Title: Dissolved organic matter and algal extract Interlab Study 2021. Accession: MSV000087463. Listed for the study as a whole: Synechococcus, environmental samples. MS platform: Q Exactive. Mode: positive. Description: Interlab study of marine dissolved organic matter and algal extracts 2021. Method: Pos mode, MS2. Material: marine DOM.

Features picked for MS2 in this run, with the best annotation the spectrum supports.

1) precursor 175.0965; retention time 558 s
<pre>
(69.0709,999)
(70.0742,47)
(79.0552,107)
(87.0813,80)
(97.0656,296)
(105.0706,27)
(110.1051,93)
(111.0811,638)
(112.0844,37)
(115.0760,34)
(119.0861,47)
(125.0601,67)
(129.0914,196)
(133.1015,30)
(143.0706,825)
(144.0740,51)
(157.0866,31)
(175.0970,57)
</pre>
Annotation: Composition C8H15O4+; not identified further. (p = 1.00).
Assigned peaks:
m/z 175.0970 precursor
m/z 143.0706 C7H11O3+ (CH4O lost)
m/z 129.0914 C7H13O2+ (CH2O2 lost)
m/z 125.0601 C7H9O2+ (CH6O2 lost)
m/z 111.0811 C7H11O+ (CH2O2 + H2O lost)
m/z 97.0656 C6H9O+ (C2H6O3 lost)
m/z 87.0813 C5H11O+ (C3H4O3 lost)
m/z 79.0552 C6H7+ (C2H8O4 lost)
m/z 69.0709 C5H9+

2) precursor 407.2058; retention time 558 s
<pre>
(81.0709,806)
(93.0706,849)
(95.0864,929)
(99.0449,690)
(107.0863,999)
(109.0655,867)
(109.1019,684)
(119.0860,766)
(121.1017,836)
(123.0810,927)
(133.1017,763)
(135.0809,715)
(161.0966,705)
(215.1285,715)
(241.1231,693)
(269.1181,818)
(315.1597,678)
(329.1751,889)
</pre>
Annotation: Unassigned.

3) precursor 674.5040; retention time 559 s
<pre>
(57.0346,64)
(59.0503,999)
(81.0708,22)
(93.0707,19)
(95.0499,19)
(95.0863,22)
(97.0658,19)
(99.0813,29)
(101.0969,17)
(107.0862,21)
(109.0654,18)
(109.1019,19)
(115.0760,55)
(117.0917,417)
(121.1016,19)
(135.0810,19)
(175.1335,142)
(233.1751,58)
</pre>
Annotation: Best structure, with high confidence: PPG (11), CC(O)COC(C)COC(C)COC(C)COC(C)COC(C)COC(C)COC(C)COC(C)COC(C)COC(C)CO (C33H68O12, [M+NH4]+). Class: Organooxygen compounds. (p = 0.92).
Assigned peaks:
m/z 233.1751 C12H25O4+
m/z 175.1335 C9H19O3+
m/z 117.0917 C6H13O2+
m/z 115.0760 C6H11O2+
m/z 59.0503 C3H7O+
m/z 57.0346 C3H5O+
Ranked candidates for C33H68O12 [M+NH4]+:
PPG (11), CC(O)COC(C)COC(C)COC(C)COC(C)COC(C)COC(C)COC(C)COC(C)COC(C)COC(C)CO, p=0.92
something else, p=0.08

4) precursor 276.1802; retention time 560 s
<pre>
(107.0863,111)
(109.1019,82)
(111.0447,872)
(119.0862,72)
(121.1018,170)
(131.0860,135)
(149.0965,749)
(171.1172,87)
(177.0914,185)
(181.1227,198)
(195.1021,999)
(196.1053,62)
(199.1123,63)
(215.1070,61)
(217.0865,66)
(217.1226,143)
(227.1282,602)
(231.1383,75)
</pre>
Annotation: Ion C13H26NO5+, likely [M+NH4]+ of C13H22O5; structure open. (p = 0.98).
Assigned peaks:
m/z 227.1282 C12H19O4+ (CH7NO lost)
m/z 195.1021 C11H15O3+ (C2H11NO2 lost)
m/z 181.1227 C11H17O2+ (C2H9NO3 lost)
m/z 177.0914 C11H13O2+ (C2H13NO3 lost)
m/z 149.0965 C10H13O+
m/z 131.0860 C10H11+
m/z 119.0862 C9H11+
m/z 111.0447 C6H7O2+
m/z 109.1019 C8H13+
m/z 107.0863 C8H11+
Ranked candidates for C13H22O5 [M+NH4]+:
dimethyl 6-oxoundecanedioate, COC(=O)CCCCC(=O)CCCCC(=O)OC, p=0.20
something else, p=0.80

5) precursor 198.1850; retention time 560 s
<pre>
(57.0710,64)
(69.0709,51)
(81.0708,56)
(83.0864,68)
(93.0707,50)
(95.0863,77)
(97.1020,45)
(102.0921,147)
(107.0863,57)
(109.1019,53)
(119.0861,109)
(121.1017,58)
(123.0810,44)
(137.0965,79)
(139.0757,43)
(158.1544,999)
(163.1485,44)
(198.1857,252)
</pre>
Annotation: Composition C12H24NO+; not identified further. (p = 1.00).
Assigned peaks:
m/z 198.1857 precursor
m/z 163.1485 C12H19+ (H2O + NH3 lost)
m/z 158.1544 C9H20NO+ (C3H4 lost)
m/z 109.1019 C8H13+ (C4H11NO lost)
m/z 107.0863 C8H11+ (C4H13NO lost)
m/z 97.1020 C7H13+
m/z 95.0863 C7H11+
m/z 93.0707 C7H9+
m/z 83.0864 C6H11+
m/z 81.0708 C6H9+
m/z 69.0709 C5H9+
m/z 57.0710 C4H9+

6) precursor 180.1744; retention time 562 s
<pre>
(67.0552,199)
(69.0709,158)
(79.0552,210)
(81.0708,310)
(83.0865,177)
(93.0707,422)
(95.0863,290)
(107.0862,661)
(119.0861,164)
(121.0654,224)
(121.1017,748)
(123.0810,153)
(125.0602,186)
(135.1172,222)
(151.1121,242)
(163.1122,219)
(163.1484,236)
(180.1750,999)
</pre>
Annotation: Composition C12H22N+; not identified further. (p = 1.00).
Assigned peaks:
m/z 180.1750 precursor
m/z 163.1484 C12H19+ (NH3 lost)
m/z 135.1172 C10H15+ (C2H7N lost)
m/z 107.0862 C8H11+ (C4H11N lost)
m/z 95.0863 C7H11+ (C5H11N lost)
m/z 93.0707 C7H9+ (C5H13N lost)
m/z 83.0865 C6H11+ (C6H11N lost)
m/z 81.0708 C6H9+ (C6H13N lost)
m/z 79.0552 C6H7+
m/z 69.0709 C5H9+
m/z 67.0552 C5H7+

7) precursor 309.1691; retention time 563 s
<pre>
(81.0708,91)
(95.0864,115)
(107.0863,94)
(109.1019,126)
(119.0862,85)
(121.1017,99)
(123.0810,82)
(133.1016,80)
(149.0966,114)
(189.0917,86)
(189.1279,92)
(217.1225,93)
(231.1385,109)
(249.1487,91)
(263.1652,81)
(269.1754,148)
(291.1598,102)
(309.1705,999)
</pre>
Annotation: Composition C17H25O5+; not identified further. (p = 1.00).
Assigned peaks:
m/z 309.1705 precursor
m/z 291.1598 C17H23O4+ (H2O lost)
m/z 263.1652 C16H23O3+ (CH2O2 lost)
m/z 249.1487 C15H21O3+ (C2H4O2 lost)
m/z 231.1385 C15H19O2+ (C2H6O3 lost)
m/z 217.1225 C14H17O2+ (C3H8O3 lost)
m/z 189.1279 C13H17O+
m/z 189.0917 C12H13O2+
m/z 149.0966 C10H13O+
m/z 119.0862 C9H11+
m/z 109.1019 C8H13+
m/z 107.0863 C8H11+
m/z 95.0864 C7H11+
m/z 81.0708 C6H9+

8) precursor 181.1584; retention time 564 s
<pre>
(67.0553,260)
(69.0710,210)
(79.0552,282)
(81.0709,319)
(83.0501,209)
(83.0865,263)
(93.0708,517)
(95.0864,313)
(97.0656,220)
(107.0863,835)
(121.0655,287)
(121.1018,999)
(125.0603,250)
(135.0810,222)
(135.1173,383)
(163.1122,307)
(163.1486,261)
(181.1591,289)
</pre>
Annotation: Composition C12H21O+; not identified further. (p = 1.00).
Assigned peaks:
m/z 181.1591 precursor
m/z 163.1486 C12H19+ (H2O lost)
m/z 135.1173 C10H15+ (C2H6O lost)
m/z 107.0863 C8H11+ (C4H10O lost)
m/z 97.0656 C6H9O+ (C6H12 lost)
m/z 95.0864 C7H11+ (C5H10O lost)
m/z 93.0708 C7H9+ (C5H12O lost)
m/z 83.0865 C6H11+ (C6H10O lost)
m/z 83.0501 C5H7O+ (C7H14 lost)
m/z 81.0709 C6H9+
m/z 79.0552 C6H7+
m/z 69.0710 C5H9+
m/z 67.0553 C5H7+
